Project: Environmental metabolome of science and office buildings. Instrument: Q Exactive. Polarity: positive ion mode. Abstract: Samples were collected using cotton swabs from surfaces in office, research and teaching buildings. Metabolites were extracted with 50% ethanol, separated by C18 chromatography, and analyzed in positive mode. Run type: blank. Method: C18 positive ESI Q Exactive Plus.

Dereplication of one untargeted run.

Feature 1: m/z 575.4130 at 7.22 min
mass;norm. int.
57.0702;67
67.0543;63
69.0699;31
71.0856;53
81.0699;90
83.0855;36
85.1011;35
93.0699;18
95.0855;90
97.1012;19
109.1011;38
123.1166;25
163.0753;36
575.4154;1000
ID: Ion C29H60NaO9+, likely [M+Na]+ of C29H60O9; structure open. Class: Organooxygen compounds. Another ion of the same compound would help confirm this. (p = 0.91).
Annotated peaks: 575.4154 C29H60NaO9+ precursor | 163.0753 C10H11O2+ | 123.1166 C9H15+ | 109.1011 C8H13+ | 97.1012 C7H13+ | 95.0855 C7H11+ | 93.0699 C7H9+ | 85.1011 C6H13+ | 83.0855 C6H11+ | 81.0699 C6H9+ | 71.0856 C5H11+ | 69.0699 C5H9+ | 67.0543 C5H7+ | 57.0702 C4H9+

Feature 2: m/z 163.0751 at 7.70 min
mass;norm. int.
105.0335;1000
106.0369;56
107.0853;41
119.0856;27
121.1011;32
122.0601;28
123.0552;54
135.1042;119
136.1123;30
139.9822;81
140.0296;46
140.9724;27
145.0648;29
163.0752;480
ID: Ion formula C10H11O2+; adduct and structure open. (p = 1.00).
Annotated peaks: 163.0752 C10H11O2+ precursor | 107.0853 C8H11+ loss of C2O2 | 105.0335 C7H5O+ loss of C3H6O
Structure candidates for C10H10O2 [M+H]+, most likely first: Allyl benzoate, C=CCOC(=O)c1ccccc1 0.48 | Benzoylacetone, CC(=O)CC(=O)c1ccccc1 0.17 | something else 0.35

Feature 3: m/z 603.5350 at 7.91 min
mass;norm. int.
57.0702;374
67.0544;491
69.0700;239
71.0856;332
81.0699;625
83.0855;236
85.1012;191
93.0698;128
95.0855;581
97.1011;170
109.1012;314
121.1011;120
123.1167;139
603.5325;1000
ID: Ion C39H71O4+, likely [M+H-H2O]+ of C39H72O5; structure open. Class: Glycerolipids. (p = 0.91).
Annotated peaks: 603.5325 C39H71O4+ precursor | 123.1167 C9H15+ | 109.1012 C8H13+ | 97.1011 C7H13+ | 95.0855 C7H11+ | 93.0698 C7H9+ | 85.1012 C6H13+ | 83.0855 C6H11+ | 81.0699 C6H9+ | 71.0856 C5H11+ | 69.0700 C5H9+ | 67.0544 C5H7+ | 57.0702 C4H9+

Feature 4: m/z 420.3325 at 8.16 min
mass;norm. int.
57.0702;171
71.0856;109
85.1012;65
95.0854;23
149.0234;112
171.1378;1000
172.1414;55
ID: Ion C22H46NO6+, likely [M+NH4]+ of C22H42O6; structure open. (p = 0.91).
Annotated peaks: 171.1378 C10H19O2+ | 85.1012 C6H13+ | 71.0856 C5H11+ | 57.0702 C4H9+
Structure candidates for C22H42O6 [M+NH4]+, most likely first: Triethylene glycol bis(2-ethylhexanoate), CCCCC(CC)C(=O)OCCOCCOCCOC(=O)C(CC)CCCC 0.44 | something else 0.56

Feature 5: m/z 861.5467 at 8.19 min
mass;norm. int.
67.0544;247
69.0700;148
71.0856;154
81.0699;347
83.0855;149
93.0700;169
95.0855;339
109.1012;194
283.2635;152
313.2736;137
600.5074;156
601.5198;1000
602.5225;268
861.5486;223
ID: Ion C45H82O13P+, likely [M+H]+ of C45H81O13P; structure open. Class: Glycerophospholipids. (p = 0.94).
Annotated peaks: 861.5486 C45H82O13P+ precursor | 601.5198 C39H69O4+ | 313.2736 C19H37O3+ | 283.2635 C18H35O2+ | 109.1012 C8H13+ | 95.0855 C7H11+ | 93.0700 C7H9+ | 83.0855 C6H11+ | 81.0699 C6H9+ | 71.0856 C5H11+ | 69.0700 C5H9+ | 67.0544 C5H7+

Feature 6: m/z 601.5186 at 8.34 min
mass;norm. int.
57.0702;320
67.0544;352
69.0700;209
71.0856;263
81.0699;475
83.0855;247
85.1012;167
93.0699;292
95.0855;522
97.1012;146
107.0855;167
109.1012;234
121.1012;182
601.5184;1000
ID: Ion formula C39H69O4+; adduct and structure open. Class: Glycerolipids. (p = 0.99).
Annotated peaks: 601.5184 C39H69O4+ precursor | 109.1012 C8H13+ | 107.0855 C8H11+ | 97.1012 C7H13+ | 95.0855 C7H11+ | 93.0699 C7H9+ | 85.1012 C6H13+ | 83.0855 C6H11+ | 81.0699 C6H9+ | 71.0856 C5H11+ | 69.0700 C5H9+ | 67.0544 C5H7+ | 57.0702 C4H9+

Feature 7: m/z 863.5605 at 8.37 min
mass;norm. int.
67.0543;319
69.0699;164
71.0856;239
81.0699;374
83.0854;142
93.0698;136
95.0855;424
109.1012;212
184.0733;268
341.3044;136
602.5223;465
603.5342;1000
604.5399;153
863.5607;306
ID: Ion C45H84O13P+, likely [M+H]+ of C45H83O13P; structure open. Class: Glycerophospholipids. (p = 0.93).
Annotated peaks: 863.5607 C45H84O13P+ precursor | 603.5342 C39H71O4+ | 341.3044 C21H41O3+ | 184.0733 C9H12O4+• | 109.1012 C8H13+ | 95.0855 C7H11+ | 93.0698 C7H9+ | 83.0854 C6H11+ | 81.0699 C6H9+ | 71.0856 C5H11+ | 69.0699 C5H9+ | 67.0543 C5H7+

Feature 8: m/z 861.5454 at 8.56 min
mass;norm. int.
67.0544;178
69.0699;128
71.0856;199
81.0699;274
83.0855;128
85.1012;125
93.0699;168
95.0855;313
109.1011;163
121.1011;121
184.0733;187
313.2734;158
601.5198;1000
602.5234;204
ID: Ion C45H82O13P+, likely [M+H]+ of C45H81O13P; structure open. Class: Glycerophospholipids. (p = 0.94).
Annotated peaks: 601.5198 C39H69O4+ | 313.2734 C19H37O3+ | 184.0733 C9H12O4+• | 109.1011 C8H13+ | 95.0855 C7H11+ | 93.0699 C7H9+ | 85.1012 C6H13+ | 83.0855 C6H11+ | 81.0699 C6H9+ | 71.0856 C5H11+ | 69.0699 C5H9+ | 67.0544 C5H7+
